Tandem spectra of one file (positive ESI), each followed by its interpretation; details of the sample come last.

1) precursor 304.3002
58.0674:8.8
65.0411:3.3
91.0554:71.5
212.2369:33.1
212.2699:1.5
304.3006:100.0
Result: [M]+ of C21H38N: Benzododecinium, CCCCCCCCCCCC[N+](C)(C)Cc1ccccc1, or an isomer much like it. Likely class: Benzene and substituted derivatives. Observed at 6.3 min.
Annotated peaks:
91.0554 = C7H7+
212.2369 = C14H30N+ loss of C7H8
304.3006 = precursor
Structure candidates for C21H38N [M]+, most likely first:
Benzododecinium, CCCCCCCCCCCC[N+](C)(C)Cc1ccccc1 (0.48)
other (0.52)

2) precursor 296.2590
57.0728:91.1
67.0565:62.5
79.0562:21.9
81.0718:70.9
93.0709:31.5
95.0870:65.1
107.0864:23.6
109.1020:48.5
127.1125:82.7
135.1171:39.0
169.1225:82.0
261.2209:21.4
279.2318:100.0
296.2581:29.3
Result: Composition C18H34NO2+; not identified further. Observed at 7.0 min.
Annotated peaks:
93.0709 = C7H9+
95.0870 = C7H11+
107.0864 = C8H11+
109.1020 = C8H13+
127.1125 = C8H15O+
135.1171 = C10H15+
169.1225 = C10H17O2+
261.2209 = C18H29O+ loss of H2O + NH3
279.2318 = C18H31O2+ loss of NH3
296.2581 = precursor

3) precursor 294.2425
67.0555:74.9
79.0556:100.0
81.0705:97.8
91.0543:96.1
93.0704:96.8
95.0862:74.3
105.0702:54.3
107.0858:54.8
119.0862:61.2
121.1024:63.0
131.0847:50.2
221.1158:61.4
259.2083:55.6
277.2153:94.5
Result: Composition C18H32NO2+; not identified further. Observed at 6.3 min.
Annotated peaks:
67.0555 = C5H7+
79.0556 = C6H7+
81.0705 = C6H9+
91.0543 = C7H7+
93.0704 = C7H9+
95.0862 = C7H11+
105.0702 = C8H9+
107.0858 = C8H11+
119.0862 = C9H11+
121.1024 = C9H13+
131.0847 = C10H11+
259.2083 = C18H27O+ loss of H2O + NH3
277.2153 = C18H29O2+ loss of NH3

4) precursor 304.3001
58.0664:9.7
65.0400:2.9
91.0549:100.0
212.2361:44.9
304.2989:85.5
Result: [M]+ of C21H38N: Benzododecinium, CCCCCCCCCCCC[N+](C)(C)Cc1ccccc1, or an isomer much like it. Likely class: Benzene and substituted derivatives. Observed at 6.3 min.
Annotated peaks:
58.0664 = C3H8N+
91.0549 = C7H7+
212.2361 = C14H30N+ loss of C7H8
304.2989 = precursor
Structure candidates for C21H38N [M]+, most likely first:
Benzododecinium, CCCCCCCCCCCC[N+](C)(C)Cc1ccccc1 (0.48)
other (0.52)

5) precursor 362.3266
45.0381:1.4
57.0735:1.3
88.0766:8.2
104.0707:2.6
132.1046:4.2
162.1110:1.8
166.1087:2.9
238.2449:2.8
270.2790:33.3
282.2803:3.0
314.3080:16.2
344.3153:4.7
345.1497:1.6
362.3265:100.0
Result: Composition C20H44NO4+; not identified further. Likely class: Organonitrogen compounds. Observed at 6.6 min.
Annotated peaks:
88.0766 = C4H10NO+
104.0707 = C4H10NO2+
166.1087 = C6H16NO4+
270.2790 = C17H36NO+ loss of C3H8O3
282.2803 = C18H36NO+ loss of C2H8O3
314.3080 = C19H40NO2+ loss of CH4O2
344.3153 = C20H42NO3+ loss of H2O
362.3265 = precursor
Structure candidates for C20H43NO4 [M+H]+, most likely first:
3-[2,3-dihydroxypropyl(tetradecyl)amino]propane-1,2-diol, CCCCCCCCCCCCCCN(CC(O)CO)CC(O)CO (0.23)
other (0.77)

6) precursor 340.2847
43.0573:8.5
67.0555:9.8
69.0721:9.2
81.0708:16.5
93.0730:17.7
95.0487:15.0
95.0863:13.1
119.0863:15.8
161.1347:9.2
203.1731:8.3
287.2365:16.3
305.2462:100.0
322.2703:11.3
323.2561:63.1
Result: Likely formula C20H34O3 ([M+NH4]+, ion C20H38NO3+). Observed at 6.3 min.
Annotated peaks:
67.0555 = C5H7+
81.0708 = C6H9+
95.0487 = C6H7O+
95.0863 = C7H11+
119.0863 = C9H11+
287.2365 = C20H31O+ loss of 2 H2O + NH3
305.2462 = C20H33O2+ loss of H2O + NH3
323.2561 = C20H35O3+ loss of NH3
Structure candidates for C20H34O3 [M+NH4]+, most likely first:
CCCCCCc1ccc(CCCCCCCCCC(=O)O)o1 (in silico) (0.05)
9-(5-hexyl-3-methylfuran-2-yl)nonanoic acid, CCCCCCc1cc(C)c(CCCCCCCCC(=O)O)o1 (0.03)
9-(5-heptylfuran-2-yl)nonanoic acid, CCCCCCCc1ccc(CCCCCCCCC(=O)O)o1 (0.03)
other (0.89)

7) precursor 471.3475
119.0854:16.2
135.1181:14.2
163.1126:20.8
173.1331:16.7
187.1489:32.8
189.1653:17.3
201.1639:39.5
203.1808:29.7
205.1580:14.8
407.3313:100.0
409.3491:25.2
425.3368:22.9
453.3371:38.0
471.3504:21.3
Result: Composition C30H47O4+; not identified further. Likely class: Prenol lipids. Observed at 7.0 min.
Annotated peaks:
119.0854 = C9H11+
135.1181 = C10H15+
163.1126 = C11H15O+
173.1331 = C13H17+
187.1489 = C14H19+
189.1653 = C14H21+
201.1639 = C15H21+
203.1808 = C15H23+
205.1580 = C14H21O+
407.3313 = C29H43O+ loss of CH2O2 + H2O
409.3491 = C29H45O+ loss of CH2O3
453.3371 = C30H45O3+ loss of H2O
471.3504 = precursor

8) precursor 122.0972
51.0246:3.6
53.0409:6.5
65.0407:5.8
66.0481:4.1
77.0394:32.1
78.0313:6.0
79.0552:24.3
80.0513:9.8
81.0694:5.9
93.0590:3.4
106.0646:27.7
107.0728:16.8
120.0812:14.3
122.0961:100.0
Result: Likely formula C8H11N ([M+H]+, ion C8H12N+). Likely class: Pyridines and derivatives. Observed at 7.3 min.
Annotated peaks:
51.0246 = C4H3+ loss of C4H9N
77.0394 = C6H5+ loss of C2H7N
79.0552 = C6H7+ loss of C2H5N
81.0694 = C6H9+ loss of C2H3N
106.0646 = C7H8N+ loss of CH4
122.0961 = precursor
Structure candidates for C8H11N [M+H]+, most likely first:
2,4,6-Trimethylpyridine, Cc1cc(C)nc(C)c1 (0.28)
2,3,6-trimethylpyridine, Cc1ccc(C)c(C)n1 (0.06)
2,3,5-Trimethylpyridine, Cc1cnc(C)c(C)c1 (0.04)
other (0.62)

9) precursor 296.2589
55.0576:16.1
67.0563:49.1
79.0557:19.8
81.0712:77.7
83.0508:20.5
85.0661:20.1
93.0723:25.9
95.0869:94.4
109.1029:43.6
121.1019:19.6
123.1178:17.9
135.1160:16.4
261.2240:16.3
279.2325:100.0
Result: Composition C18H34NO2+; not identified further. Observed at 6.7 min.
Annotated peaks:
79.0557 = C6H7+
81.0712 = C6H9+
83.0508 = C5H7O+
85.0661 = C5H9O+
95.0869 = C7H11+
109.1029 = C8H13+
121.1019 = C9H13+
123.1178 = C9H15+
135.1160 = C10H15+
261.2240 = C18H29O+ loss of H2O + NH3
279.2325 = C18H31O2+ loss of NH3

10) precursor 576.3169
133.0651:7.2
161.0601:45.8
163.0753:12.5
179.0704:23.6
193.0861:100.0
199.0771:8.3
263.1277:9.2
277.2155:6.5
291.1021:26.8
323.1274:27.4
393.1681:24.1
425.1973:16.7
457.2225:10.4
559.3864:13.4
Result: Likely formula C31H42O9 ([M+NH4]+, ion C31H46NO9+). Observed at 7.2 min.
Annotated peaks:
133.0651 = C9H9O+
161.0601 = C10H9O2+
163.0753 = C10H11O2+
179.0704 = C10H11O3+
193.0861 = C11H13O3+
199.0771 = C13H11O2+
263.1277 = C15H19O4+
277.2155 = C18H29O2+
291.1021 = C19H15O3+
457.2225 = C26H33O7+
Structure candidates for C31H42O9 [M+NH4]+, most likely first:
COc1cc(C(OC)C(COC(=O)CC(C)C)Oc2ccc(C=CCOC(=O)CC(C)C)cc2OC)ccc1O (0.13)
other (0.87)

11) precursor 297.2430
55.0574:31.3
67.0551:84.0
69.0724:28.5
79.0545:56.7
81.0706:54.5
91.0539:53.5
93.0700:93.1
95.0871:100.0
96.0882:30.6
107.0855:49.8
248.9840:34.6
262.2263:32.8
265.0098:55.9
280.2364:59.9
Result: Composition C18H33O3+; not identified further. Observed at 6.7 min.
Annotated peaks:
67.0551 = C5H7+
79.0545 = C6H7+
81.0706 = C6H9+
91.0539 = C7H7+
93.0700 = C7H9+
95.0871 = C7H11+
107.0855 = C8H11+

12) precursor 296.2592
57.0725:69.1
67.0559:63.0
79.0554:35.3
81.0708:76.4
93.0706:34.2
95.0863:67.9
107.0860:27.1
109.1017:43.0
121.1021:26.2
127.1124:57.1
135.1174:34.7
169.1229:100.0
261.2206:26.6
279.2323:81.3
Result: Composition C18H34NO2+; not identified further. Observed at 7.3 min.
Annotated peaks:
67.0559 = C5H7+
79.0554 = C6H7+
81.0708 = C6H9+
93.0706 = C7H9+
95.0863 = C7H11+
107.0860 = C8H11+
109.1017 = C8H13+
121.1021 = C9H13+
127.1124 = C8H15O+
135.1174 = C10H15+
169.1229 = C10H17O2+
261.2206 = C18H29O+ loss of H2O + NH3
279.2323 = C18H31O2+ loss of NH3

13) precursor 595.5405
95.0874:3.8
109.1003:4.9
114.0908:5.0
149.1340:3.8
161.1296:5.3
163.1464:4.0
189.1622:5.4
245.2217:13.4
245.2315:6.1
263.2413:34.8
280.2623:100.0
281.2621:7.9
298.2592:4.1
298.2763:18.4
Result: Composition C36H71N2O4+; not identified further. Observed at 6.7 min.
Annotated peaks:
109.1003 = C8H13+
114.0908 = C6H12NO+
161.1296 = C7H17N2O2+
245.2217 = C13H29N2O2+
280.2623 = C18H34NO+
281.2621 = C17H33N2O+
298.2763 = C18H36NO2+

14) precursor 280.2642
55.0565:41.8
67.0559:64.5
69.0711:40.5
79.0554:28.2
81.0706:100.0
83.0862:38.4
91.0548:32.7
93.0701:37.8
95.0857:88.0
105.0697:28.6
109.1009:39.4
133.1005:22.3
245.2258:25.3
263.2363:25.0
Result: Composition C18H34NO+; not identified further. Likely class: Fatty Acyls. Observed at 7.3 min.
Annotated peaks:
67.0559 = C5H7+
69.0711 = C5H9+
79.0554 = C6H7+
81.0706 = C6H9+
83.0862 = C6H11+
91.0548 = C7H7+
93.0701 = C7H9+
95.0857 = C7H11+
105.0697 = C8H9+
109.1009 = C8H13+
133.1005 = C10H13+
245.2258 = C18H29+ loss of H2O + NH3
263.2363 = C18H31O+ loss of NH3

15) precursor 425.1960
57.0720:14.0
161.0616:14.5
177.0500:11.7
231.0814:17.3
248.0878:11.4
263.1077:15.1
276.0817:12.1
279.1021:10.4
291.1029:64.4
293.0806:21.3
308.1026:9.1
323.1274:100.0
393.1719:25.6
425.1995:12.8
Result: Composition C25H29O6+; not identified further. Observed at 6.6 min.
Annotated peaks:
161.0616 = C10H9O2+
231.0814 = C17H11O+
263.1077 = C18H15O2+
279.1021 = C18H15O3+
291.1029 = C19H15O3+
293.0806 = C18H13O4+
323.1274 = C20H19O4+
393.1719 = C24H25O5+ loss of CH4O
425.1995 = precursor

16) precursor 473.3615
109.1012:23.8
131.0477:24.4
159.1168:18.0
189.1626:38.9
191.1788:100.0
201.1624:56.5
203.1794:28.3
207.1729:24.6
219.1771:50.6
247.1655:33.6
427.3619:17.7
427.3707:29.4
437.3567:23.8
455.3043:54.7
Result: Composition C30H49O4+; not identified further. Likely class: Prenol lipids. Observed at 6.6 min.
Annotated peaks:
109.1012 = C8H13+
159.1168 = C12H15+
189.1626 = C14H21+
191.1788 = C14H23+
201.1624 = C15H21+
203.1794 = C15H23+
219.1771 = C15H23O+
427.3619 = C29H47O2+ loss of CH2O2

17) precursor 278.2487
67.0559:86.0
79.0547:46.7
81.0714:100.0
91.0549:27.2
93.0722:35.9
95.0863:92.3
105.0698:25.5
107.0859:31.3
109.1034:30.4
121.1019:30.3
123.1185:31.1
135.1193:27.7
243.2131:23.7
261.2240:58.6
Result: Composition C18H32NO+; not identified further. Observed at 7.1 min.
Annotated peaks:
67.0559 = C5H7+
79.0547 = C6H7+
81.0714 = C6H9+
91.0549 = C7H7+
95.0863 = C7H11+
105.0698 = C8H9+
107.0859 = C8H11+
121.1019 = C9H13+
123.1185 = C9H15+
243.2131 = C18H27+ loss of H2O + NH3
261.2240 = C18H29O+ loss of NH3

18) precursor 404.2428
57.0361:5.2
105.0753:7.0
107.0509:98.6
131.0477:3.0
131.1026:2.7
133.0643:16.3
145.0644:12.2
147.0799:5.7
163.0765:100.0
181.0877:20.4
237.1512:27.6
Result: Composition C23H34NO5+; not identified further. Observed at 6.4 min.
Annotated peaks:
107.0509 = C7H7O+
133.0643 = C9H9O+
145.0644 = C10H9O+
147.0799 = C10H11O+
163.0765 = C10H11O2+
181.0877 = C10H13O3+

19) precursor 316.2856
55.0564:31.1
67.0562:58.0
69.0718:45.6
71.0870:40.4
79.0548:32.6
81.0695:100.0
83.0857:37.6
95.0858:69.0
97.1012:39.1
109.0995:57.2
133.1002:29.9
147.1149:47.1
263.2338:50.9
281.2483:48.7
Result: Composition C18H38NO3+; not identified further. Observed at 6.5 min.
Annotated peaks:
71.0870 = C5H11+
79.0548 = C6H7+
81.0695 = C6H9+
83.0857 = C6H11+
95.0858 = C7H11+
97.1012 = C7H13+
133.1002 = C10H13+
281.2483 = C18H33O2+ loss of H2O + NH3

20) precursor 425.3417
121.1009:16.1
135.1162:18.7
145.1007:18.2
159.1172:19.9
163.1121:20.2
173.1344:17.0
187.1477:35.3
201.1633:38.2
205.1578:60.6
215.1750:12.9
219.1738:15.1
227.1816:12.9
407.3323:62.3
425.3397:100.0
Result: Composition C29H45O2+; not identified further. Observed at 6.9 min.
Annotated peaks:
121.1009 = C9H13+
135.1162 = C10H15+
145.1007 = C11H13+
159.1172 = C12H15+
163.1121 = C11H15O+
173.1344 = C13H17+
187.1477 = C14H19+
201.1633 = C15H21+
205.1578 = C14H21O+
219.1738 = C15H23O+
227.1816 = C17H23+
407.3323 = C29H43O+ loss of H2O
425.3397 = precursor

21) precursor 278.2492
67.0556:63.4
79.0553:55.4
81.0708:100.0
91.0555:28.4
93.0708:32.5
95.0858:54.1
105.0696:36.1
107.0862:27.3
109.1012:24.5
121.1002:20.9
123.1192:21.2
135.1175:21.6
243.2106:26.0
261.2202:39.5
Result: Composition C18H32NO+; not identified further. Observed at 7.2 min.
Annotated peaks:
67.0556 = C5H7+
79.0553 = C6H7+
81.0708 = C6H9+
91.0555 = C7H7+
93.0708 = C7H9+
95.0858 = C7H11+
105.0696 = C8H9+
107.0862 = C8H11+
109.1012 = C8H13+
121.1002 = C9H13+
135.1175 = C10H15+
243.2106 = C18H27+ loss of H2O + NH3
261.2202 = C18H29O+ loss of NH3

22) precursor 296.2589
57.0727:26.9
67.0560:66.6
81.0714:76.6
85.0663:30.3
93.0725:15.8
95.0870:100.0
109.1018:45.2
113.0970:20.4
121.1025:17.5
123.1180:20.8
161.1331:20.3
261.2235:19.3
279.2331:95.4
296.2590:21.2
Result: Composition C18H34NO2+; not identified further. Observed at 6.8 min.
Annotated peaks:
81.0714 = C6H9+
85.0663 = C5H9O+
95.0870 = C7H11+
109.1018 = C8H13+
113.0970 = C7H13O+
121.1025 = C9H13+
123.1180 = C9H15+
161.1331 = C12H17+
261.2235 = C18H29O+ loss of H2O + NH3
279.2331 = C18H31O2+ loss of NH3
296.2590 = precursor

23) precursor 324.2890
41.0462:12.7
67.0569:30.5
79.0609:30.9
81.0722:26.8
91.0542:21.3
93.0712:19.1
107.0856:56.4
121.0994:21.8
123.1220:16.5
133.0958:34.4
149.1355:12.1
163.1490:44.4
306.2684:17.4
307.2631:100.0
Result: Composition C20H38NO2+; not identified further. Observed at 6.4 min.
Annotated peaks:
91.0542 = C7H7+
93.0712 = C7H9+
107.0856 = C8H11+
163.1490 = C12H19+
307.2631 = C20H35O2+ loss of NH3

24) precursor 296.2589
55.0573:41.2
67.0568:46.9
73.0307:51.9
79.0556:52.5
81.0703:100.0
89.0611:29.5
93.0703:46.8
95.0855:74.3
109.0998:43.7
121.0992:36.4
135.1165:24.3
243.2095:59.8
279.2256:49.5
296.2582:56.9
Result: Composition C18H34NO2+; not identified further. Observed at 6.3 min.
Annotated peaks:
79.0556 = C6H7+
81.0703 = C6H9+
93.0703 = C7H9+
95.0855 = C7H11+
135.1165 = C10H15+
243.2095 = C18H27+ loss of 2 H2O + NH3
296.2582 = precursor

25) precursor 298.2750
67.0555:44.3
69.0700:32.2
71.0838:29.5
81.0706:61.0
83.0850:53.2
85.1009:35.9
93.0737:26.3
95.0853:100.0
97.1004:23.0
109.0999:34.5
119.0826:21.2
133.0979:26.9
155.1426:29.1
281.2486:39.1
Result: Composition C18H36NO2+; not identified further. Observed at 6.5 min.
Annotated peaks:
67.0555 = C5H7+
69.0700 = C5H9+
81.0706 = C6H9+
83.0850 = C6H11+
85.1009 = C6H13+
95.0853 = C7H11+
97.1004 = C7H13+
155.1426 = C10H19O+
281.2486 = C18H33O2+ loss of NH3

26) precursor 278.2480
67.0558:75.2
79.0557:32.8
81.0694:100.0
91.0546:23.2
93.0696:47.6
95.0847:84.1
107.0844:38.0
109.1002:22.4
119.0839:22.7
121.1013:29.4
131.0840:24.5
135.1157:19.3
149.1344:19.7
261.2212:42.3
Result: Composition C18H32NO+; not identified further. Observed at 6.3 min.
Annotated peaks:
67.0558 = C5H7+
79.0557 = C6H7+
81.0694 = C6H9+
91.0546 = C7H7+
93.0696 = C7H9+
95.0847 = C7H11+
107.0844 = C8H11+
109.1002 = C8H13+
121.1013 = C9H13+
135.1157 = C10H15+
149.1344 = C11H17+
261.2212 = C18H29O+ loss of NH3

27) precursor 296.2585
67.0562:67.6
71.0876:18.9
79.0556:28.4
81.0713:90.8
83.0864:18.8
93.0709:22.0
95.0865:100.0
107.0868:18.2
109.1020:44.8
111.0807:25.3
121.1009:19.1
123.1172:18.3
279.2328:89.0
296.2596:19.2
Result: Composition C18H34NO2+; not identified further. Observed at 6.8 min.
Annotated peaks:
79.0556 = C6H7+
81.0713 = C6H9+
83.0864 = C6H11+
93.0709 = C7H9+
95.0865 = C7H11+
107.0868 = C8H11+
109.1020 = C8H13+
111.0807 = C7H11O+
121.1009 = C9H13+
123.1172 = C9H15+
279.2328 = C18H31O2+ loss of NH3
296.2596 = precursor

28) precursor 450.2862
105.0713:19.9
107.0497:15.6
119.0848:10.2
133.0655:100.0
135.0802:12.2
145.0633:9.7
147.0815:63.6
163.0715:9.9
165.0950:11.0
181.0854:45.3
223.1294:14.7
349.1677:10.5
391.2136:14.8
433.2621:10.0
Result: Likely formula C25H36O6 ([M+NH4]+, ion C25H40NO6+). Likely class: Benzene and substituted derivatives. Observed at 6.3 min.
Annotated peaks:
105.0713 = C8H9+
107.0497 = C7H7O+
119.0848 = C9H11+
133.0655 = C9H9O+
135.0802 = C9H11O+
147.0815 = C10H11O+
181.0854 = C10H13O3+
349.1677 = C19H25O6+
391.2136 = C22H31O6+ loss of C3H9N
433.2621 = C25H37O6+ loss of NH3

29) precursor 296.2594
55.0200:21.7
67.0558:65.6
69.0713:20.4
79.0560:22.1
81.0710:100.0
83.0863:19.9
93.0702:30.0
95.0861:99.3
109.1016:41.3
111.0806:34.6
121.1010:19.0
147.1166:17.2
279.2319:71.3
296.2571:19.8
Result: Composition C18H34NO2+; not identified further. Observed at 6.8 min.
Annotated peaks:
67.0558 = C5H7+
69.0713 = C5H9+
81.0710 = C6H9+
83.0863 = C6H11+
93.0702 = C7H9+
95.0861 = C7H11+
109.1016 = C8H13+
111.0806 = C7H11O+
121.1010 = C9H13+
147.1166 = C11H15+
279.2319 = C18H31O2+ loss of NH3
296.2571 = precursor

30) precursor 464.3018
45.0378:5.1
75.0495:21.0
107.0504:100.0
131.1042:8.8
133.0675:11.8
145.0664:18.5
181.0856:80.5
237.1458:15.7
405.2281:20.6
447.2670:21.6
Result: Composition C26H42NO6+; not identified further. Observed at 6.8 min.
Annotated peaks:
107.0504 = C7H7O+
145.0664 = C10H9O+
181.0856 = C10H13O3+
405.2281 = C23H33O6+ loss of C3H9N

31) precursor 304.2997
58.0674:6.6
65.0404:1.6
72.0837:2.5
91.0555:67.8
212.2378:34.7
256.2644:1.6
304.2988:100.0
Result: [M]+ of C21H38N: Benzododecinium, CCCCCCCCCCCC[N+](C)(C)Cc1ccccc1, or an isomer much like it. Likely class: Benzene and substituted derivatives. Observed at 6.4 min.
Annotated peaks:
91.0555 = C7H7+
212.2378 = C14H30N+ loss of C7H8
304.2988 = precursor
Structure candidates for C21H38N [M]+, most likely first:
Benzododecinium, CCCCCCCCCCCC[N+](C)(C)Cc1ccccc1 (0.48)
other (0.52)

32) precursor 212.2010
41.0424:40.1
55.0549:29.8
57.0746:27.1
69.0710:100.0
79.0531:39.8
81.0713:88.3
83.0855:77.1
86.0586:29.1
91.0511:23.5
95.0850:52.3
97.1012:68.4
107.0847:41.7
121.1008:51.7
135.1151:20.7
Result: Composition C13H26NO+; not identified further. Observed at 7.0 min.
Annotated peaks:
55.0549 = C4H7+
69.0710 = C5H9+
79.0531 = C6H7+
81.0713 = C6H9+
83.0855 = C6H11+
95.0850 = C7H11+
97.1012 = C7H13+
107.0847 = C8H11+

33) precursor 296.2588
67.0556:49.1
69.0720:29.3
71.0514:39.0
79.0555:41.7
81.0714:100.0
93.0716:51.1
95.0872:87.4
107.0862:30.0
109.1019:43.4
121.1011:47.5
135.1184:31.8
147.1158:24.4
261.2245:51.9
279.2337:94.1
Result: Composition C18H34NO2+; not identified further. Observed at 6.6 min.
Annotated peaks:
67.0556 = C5H7+
79.0555 = C6H7+
81.0714 = C6H9+
93.0716 = C7H9+
95.0872 = C7H11+
107.0862 = C8H11+
109.1019 = C8H13+
121.1011 = C9H13+
135.1184 = C10H15+
147.1158 = C11H15+
261.2245 = C18H29O+ loss of H2O + NH3
279.2337 = C18H31O2+ loss of NH3

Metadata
Source given for the study: unidentified soil organisms
Instrument: TripleTOF 5600
This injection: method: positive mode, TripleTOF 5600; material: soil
Project: Nitrogen deposition soil samples
